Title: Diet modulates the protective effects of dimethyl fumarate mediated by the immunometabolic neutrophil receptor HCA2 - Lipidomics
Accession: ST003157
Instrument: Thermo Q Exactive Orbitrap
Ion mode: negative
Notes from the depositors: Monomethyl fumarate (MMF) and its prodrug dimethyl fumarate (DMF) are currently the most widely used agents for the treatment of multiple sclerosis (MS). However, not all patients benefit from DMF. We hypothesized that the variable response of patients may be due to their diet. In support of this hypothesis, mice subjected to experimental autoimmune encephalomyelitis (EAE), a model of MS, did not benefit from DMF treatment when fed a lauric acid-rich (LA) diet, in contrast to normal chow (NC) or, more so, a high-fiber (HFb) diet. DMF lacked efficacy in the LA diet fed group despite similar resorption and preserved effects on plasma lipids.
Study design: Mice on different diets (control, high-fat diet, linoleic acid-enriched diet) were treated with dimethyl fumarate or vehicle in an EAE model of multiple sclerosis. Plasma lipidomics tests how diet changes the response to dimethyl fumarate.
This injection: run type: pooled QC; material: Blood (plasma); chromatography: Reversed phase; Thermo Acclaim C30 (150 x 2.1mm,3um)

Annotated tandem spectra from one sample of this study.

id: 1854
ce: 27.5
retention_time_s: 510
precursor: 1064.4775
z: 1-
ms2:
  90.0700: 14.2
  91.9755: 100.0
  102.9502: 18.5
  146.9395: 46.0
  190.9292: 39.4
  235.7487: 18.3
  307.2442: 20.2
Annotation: No confident match or formula.

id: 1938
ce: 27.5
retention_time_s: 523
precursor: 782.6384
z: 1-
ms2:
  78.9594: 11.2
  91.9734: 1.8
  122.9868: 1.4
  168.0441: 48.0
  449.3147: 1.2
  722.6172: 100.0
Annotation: No confident match or formula.

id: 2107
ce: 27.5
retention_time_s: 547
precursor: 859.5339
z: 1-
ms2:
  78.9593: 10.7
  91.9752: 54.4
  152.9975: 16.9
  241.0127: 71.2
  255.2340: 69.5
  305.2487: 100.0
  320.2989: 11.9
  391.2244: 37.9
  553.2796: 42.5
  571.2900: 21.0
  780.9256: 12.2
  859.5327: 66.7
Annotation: phosphatidylinositol; PI 16:0_20:3; C45H81O13P; [M-H]-.
Annotated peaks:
  859.5327 C45H80O13P- precursor
  571.2900 C25H48O12P-
  553.2796 C25H46O11P-
  391.2244 C19H36O6P-
  305.2487 C20H33O2-
  255.2340 C16H31O2-
  241.0127 C6H10O8P-
  152.9975 C3H6O5P-
  78.9593 O3P-

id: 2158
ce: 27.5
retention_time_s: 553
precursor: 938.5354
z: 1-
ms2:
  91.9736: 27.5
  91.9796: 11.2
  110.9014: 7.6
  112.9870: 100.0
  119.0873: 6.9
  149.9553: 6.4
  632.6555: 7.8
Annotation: Unknown.
